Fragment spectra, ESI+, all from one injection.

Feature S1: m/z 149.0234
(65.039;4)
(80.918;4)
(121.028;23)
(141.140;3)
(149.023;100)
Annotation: The ion is C8H5O3+. tR 367 s.
Annotated peaks: 65.039 = C5H5+; 121.028 = C7H5O2+; 149.023 = precursor

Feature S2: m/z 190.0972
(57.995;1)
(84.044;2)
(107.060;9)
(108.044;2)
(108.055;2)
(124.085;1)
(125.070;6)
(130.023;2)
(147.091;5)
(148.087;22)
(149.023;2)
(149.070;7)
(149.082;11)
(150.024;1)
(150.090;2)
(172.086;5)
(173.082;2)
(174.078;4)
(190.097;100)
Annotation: The ion is C10H12N3O+. tR 705 s.
Annotated peaks: 84.044 = C4H6NO+; 107.060 = C6H7N2+; 108.044 = C6H6NO+; 108.055 = C5H6N3+; 125.070 = C6H9N2O+; 147.091 = C9H11N2+; 148.087 = C8H10N3+; 149.070 = C8H9N2O+; 172.086 = C10H10N3+; 174.078 = C10H10N2O+•; 190.097 = precursor

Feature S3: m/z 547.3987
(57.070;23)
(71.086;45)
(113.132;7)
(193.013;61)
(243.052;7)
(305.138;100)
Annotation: The ion is C33H55O6+. Likely class: Benzene and substituted derivatives. tR 613 s.
Annotated peaks: 57.070 = C4H9+; 71.086 = C5H11+; 113.132 = C8H17+; 193.013 = C9H5O5+; 305.138 = C17H21O5+

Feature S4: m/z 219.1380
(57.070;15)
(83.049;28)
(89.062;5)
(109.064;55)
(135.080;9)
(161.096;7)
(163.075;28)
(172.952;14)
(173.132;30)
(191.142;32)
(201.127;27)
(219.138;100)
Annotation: The ion is C14H19O2+. tR 293 s.
Annotated peaks: 57.070 = C4H9+; 83.049 = C5H7O+; 109.064 = C7H9O+; 135.080 = C9H11O+; 161.096 = C11H13O+; 163.075 = C10H11O2+; 173.132 = C13H17+; 191.142 = C13H19O+; 201.127 = C14H17O+; 219.138 = precursor

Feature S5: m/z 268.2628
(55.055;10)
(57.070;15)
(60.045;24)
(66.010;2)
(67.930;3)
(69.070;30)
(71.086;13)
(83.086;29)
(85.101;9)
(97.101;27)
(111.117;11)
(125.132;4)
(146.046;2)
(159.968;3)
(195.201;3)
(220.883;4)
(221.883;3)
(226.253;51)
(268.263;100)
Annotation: The ion is C17H34NO+. tR 711 s.
Annotated peaks: 55.055 = C4H7+; 57.070 = C4H9+; 60.045 = C2H6NO+; 69.070 = C5H9+; 71.086 = C5H11+; 83.086 = C6H11+; 85.101 = C6H13+; 97.101 = C7H13+; 111.117 = C8H15+; 125.132 = C9H17+; 226.253 = C15H32N+; 268.263 = precursor

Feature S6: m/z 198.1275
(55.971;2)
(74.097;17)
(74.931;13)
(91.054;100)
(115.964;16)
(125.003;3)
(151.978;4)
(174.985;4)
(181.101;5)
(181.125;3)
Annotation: The ion is C14H16N+. tR 164 s.
Annotated peaks: 91.054 = C7H7+; 181.101 = C14H13+

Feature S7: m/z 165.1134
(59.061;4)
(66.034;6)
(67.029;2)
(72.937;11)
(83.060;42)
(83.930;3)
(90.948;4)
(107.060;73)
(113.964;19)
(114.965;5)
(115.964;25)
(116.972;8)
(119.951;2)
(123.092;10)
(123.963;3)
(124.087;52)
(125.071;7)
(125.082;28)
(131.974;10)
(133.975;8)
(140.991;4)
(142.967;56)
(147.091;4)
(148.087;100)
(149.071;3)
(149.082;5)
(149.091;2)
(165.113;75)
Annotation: The ion is C8H13N4+. tR 708 s.
Annotated peaks: 66.034 = C4H4N+; 83.060 = C4H7N2+; 107.060 = C6H7N2+; 123.092 = C7H11N2+; 124.087 = C6H10N3+; 125.082 = C5H9N4+; 148.087 = C8H10N3+; 149.082 = C7H9N4+; 165.113 = precursor

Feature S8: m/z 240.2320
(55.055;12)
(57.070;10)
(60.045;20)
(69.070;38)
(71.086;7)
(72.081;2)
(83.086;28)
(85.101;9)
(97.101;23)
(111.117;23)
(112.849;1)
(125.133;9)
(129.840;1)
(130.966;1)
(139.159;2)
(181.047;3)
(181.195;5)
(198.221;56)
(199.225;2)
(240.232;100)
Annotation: The ion is C15H30NO+. tR 710 s.
Annotated peaks: 55.055 = C4H7+; 57.070 = C4H9+; 60.045 = C2H6NO+; 69.070 = C5H9+; 71.086 = C5H11+; 83.086 = C6H11+; 85.101 = C6H13+; 97.101 = C7H13+; 111.117 = C8H15+; 125.133 = C9H17+; 181.195 = C13H25+; 198.221 = C13H28N+; 240.232 = precursor

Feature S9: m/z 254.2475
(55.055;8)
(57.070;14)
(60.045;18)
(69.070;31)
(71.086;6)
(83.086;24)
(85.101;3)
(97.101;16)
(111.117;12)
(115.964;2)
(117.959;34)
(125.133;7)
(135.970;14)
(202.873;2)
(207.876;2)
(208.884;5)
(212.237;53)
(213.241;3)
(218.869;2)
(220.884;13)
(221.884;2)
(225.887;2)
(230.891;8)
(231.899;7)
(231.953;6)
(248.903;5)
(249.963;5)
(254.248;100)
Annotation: The ion is C16H32NO+. tR 710 s.
Ranked candidates: N-(3-hydroxytetradecan-2-yl)acetamide, CCCCCCCCCCCC(O)C(C)NC(C)=O as [M+H-H2O]+, p=0.30; N-[(Z)-tetradec-9-enyl]acetamide, CCCCC=CCCCCCCCCNC(C)=O as [M+H]+, p=0.09; none of these, p=0.61
Annotated peaks: 55.055 = C4H7+; 57.070 = C4H9+; 60.045 = C2H6NO+; 69.070 = C5H9+; 71.086 = C5H11+; 83.086 = C6H11+; 85.101 = C6H13+; 97.101 = C7H13+; 111.117 = C8H15+; 125.133 = C9H17+; 212.237 = C14H30N+; 254.248 = precursor

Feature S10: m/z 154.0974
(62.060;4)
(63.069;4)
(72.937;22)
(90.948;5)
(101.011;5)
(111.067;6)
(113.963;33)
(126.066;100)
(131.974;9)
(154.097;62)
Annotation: The ion is C7H12N3O+. Another ion of the same compound would help confirm this. tR 703 s.
Annotated peaks: 126.066 = C5H8N3O+; 154.097 = precursor

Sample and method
Mass spectrometer: Q Exactive
This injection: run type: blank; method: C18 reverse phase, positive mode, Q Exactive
Title: ONR Primary - Rat - plasma
Accession: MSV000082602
